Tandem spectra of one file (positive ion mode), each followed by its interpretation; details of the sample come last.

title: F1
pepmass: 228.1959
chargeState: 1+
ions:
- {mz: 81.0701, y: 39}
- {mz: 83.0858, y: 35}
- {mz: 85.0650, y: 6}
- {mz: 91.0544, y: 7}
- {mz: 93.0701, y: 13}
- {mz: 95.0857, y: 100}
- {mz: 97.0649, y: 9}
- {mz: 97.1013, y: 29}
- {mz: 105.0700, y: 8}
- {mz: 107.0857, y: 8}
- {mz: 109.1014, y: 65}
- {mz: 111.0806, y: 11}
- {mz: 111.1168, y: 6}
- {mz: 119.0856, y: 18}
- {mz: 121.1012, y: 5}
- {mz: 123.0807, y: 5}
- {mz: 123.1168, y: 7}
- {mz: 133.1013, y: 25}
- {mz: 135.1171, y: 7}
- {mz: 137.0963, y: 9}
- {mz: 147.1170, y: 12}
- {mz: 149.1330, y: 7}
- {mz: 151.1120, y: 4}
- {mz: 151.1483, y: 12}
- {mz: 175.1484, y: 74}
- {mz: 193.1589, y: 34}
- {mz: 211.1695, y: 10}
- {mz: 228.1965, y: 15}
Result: Fragment formulas: 175.1484 C13H19+, 109.1014 C8H13+, 95.0857 C7H11+, 81.0701 C6H9+. Composition C13H26NO2+; not identified further. Likely class: Fatty Acyls. (p = 1.00). Elutes at 226 s.

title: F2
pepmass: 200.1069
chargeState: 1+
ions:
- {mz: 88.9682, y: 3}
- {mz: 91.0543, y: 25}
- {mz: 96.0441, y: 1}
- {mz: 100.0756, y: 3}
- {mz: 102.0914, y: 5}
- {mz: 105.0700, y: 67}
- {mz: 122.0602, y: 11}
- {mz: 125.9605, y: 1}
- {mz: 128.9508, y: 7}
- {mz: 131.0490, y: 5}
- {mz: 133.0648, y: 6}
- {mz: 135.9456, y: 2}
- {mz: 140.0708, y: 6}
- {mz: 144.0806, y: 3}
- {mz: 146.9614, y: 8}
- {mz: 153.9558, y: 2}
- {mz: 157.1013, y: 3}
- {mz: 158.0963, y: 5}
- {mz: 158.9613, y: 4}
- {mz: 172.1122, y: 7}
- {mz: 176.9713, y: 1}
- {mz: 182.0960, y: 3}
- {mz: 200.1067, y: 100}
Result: Composition C13H14NO+; not identified further. (p = 0.96). Elutes at 212 s.

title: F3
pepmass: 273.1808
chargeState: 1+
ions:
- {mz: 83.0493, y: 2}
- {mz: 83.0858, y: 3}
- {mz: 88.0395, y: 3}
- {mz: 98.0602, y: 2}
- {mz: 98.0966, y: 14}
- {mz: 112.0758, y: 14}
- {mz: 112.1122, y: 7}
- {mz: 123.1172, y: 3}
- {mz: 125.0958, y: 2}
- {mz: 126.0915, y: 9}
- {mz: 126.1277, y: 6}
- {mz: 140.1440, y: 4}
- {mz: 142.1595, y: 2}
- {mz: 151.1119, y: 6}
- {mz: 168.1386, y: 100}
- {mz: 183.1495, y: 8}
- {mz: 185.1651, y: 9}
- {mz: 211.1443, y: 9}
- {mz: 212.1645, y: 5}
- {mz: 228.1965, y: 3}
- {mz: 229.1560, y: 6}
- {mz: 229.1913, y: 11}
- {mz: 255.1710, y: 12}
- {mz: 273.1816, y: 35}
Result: Main product ions: 255.1710 C13H23N2O3+, 168.1386 C10H18NO+, 112.0758 C6H10NO+, 98.0966 C6H12N+. Composition C13H25N2O4+; not identified further. (p = 1.00). Elutes at 224 s.

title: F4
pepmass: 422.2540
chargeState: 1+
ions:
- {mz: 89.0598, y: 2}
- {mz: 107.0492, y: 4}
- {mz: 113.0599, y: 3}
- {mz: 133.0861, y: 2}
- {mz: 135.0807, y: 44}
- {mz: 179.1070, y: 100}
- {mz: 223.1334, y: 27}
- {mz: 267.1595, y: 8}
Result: Fragments: 179.1070 C11H15O2+, 135.0807 C9H11O+. C23H36NO6+; most likely C23H32O6 as [M+NH4]+. No structure assigned. Likely class: Benzene and substituted derivatives. (p = 0.99). Elutes at 229 s.
Structure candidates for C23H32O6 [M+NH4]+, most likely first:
0.18 CC(C)(c1ccc(OCCOCCO)cc1)c1ccc(OCCOCCO)cc1
0.18 CC(C)(c1ccc(OCCO)cc1)c1ccc(OCCOCCOCCO)cc1 (in silico)
0.64 none of these

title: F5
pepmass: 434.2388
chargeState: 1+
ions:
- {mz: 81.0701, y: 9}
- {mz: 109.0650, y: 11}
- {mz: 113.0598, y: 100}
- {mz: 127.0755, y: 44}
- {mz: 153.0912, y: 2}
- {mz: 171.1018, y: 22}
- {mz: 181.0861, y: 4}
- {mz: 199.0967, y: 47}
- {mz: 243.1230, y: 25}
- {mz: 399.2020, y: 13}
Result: C20H36NO9+; most likely C20H32O9 as [M+NH4]+. No structure assigned. Likely class: Carboxylic acids and derivatives. (p = 0.93). Elutes at 228 s.

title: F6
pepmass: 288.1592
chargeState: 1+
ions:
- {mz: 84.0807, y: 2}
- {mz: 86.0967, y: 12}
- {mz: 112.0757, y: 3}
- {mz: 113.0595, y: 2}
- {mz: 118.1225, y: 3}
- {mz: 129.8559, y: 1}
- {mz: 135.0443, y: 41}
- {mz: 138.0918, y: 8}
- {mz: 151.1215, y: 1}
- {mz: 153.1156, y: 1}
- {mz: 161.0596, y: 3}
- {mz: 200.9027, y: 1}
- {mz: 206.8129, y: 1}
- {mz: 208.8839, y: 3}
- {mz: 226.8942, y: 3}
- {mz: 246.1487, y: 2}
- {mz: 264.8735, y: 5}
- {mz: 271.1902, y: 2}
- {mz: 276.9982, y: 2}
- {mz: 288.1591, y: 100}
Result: Characteristic ions: 135.0443 methylenedioxybenzyl or methoxybenzoyl. Formula C17H21NO3, ion [M+H]+. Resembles Piperanine (c12ccc(CCC=CC(=O)N3CCCCC3)cc1OCO2) but not peak for peak; possibly an isomer. (Organoheterocyclic compounds / Benzodioxoles). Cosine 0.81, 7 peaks. Elutes at 253 s.

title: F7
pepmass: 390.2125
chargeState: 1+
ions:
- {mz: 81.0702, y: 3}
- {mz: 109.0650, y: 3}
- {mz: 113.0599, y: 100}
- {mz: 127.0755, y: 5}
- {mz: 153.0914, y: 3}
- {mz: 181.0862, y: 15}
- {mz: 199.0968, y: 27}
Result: C18H32NO8+; most likely C18H28O8 as [M+NH4]+. No structure assigned. Likely class: Carboxylic acids and derivatives. (p = 0.99). Elutes at 227 s.
Structure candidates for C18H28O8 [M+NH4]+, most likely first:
0.08 C=C(C)C(=O)OCCOCCOCCOC(=O)C1CCCCC1C(=O)O (in silico)
0.08 C=C(C)C(=O)OCCOCCOCCOC(=O)C1CCC(C(=O)O)CC1 (in silico)
0.84 none of these

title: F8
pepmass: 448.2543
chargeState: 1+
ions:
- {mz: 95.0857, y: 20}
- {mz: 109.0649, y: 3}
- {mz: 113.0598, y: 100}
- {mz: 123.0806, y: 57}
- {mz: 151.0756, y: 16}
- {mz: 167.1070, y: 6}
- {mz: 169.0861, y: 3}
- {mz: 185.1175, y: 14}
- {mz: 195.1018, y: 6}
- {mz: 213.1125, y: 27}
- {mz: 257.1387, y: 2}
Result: Peaks explained: 123.0806 C8H11O+, 113.0598 C6H9O2+. C21H38NO9+; most likely C21H34O9 as [M+NH4]+. No structure assigned. Likely class: Carboxylic acids and derivatives. (p = 0.98). Elutes at 247 s.

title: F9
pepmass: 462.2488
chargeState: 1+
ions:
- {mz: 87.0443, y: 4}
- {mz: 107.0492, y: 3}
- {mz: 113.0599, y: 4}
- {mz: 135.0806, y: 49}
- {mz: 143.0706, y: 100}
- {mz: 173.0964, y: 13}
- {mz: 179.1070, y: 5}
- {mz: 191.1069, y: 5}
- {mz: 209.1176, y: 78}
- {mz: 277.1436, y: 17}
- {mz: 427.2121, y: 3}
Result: Peaks explained: 209.1176 C12H17O3+, 143.0706 C7H11O3+, 135.0806 C9H11O+. C25H36NO7+; most likely C25H32O7 as [M+NH4]+. No structure assigned. Likely class: Benzene and substituted derivatives. (p = 0.99). Elutes at 247 s.
Structure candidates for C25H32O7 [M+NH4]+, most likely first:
0.23 C=C(C)C(=O)OCC(O)COc1ccc(C(C)(C)c2ccc(OCC(O)CO)cc2)cc1 (in silico)
0.77 none of these

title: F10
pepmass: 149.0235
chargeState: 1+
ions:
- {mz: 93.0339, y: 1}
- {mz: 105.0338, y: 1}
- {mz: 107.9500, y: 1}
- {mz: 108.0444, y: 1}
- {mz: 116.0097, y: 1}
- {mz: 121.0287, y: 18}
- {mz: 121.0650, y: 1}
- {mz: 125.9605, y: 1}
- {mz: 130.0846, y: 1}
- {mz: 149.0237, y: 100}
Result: Peaks explained: 121.0287 C7H5O2+, 105.0338 C7H5O+, 93.0339 C6H5O+. Composition C8H5O3+; not identified further. (p = 0.99). Elutes at 242 s.

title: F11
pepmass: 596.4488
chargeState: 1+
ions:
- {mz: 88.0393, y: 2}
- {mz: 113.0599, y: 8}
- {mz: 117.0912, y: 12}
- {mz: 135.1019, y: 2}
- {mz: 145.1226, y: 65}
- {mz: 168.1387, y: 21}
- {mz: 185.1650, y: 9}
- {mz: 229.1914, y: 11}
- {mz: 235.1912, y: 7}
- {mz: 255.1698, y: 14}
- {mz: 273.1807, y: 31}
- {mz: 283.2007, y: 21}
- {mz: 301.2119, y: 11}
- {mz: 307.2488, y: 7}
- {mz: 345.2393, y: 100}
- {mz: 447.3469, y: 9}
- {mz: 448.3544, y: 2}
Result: No confident match or formula. Elutes at 244 s.

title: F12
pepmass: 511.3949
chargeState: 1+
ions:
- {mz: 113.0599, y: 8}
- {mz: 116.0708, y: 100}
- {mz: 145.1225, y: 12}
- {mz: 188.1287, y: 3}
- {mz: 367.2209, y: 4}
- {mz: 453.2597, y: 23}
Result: Not annotated. Elutes at 238 s.

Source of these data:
Species: Homo sapiens
Instrument: Q Exactive
Extract: methanol-water (1:1)
Clinical group: no disease reported
Method: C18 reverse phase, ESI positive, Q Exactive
Material: tooth powder
Project: phase2 1000 teeth
MassIVE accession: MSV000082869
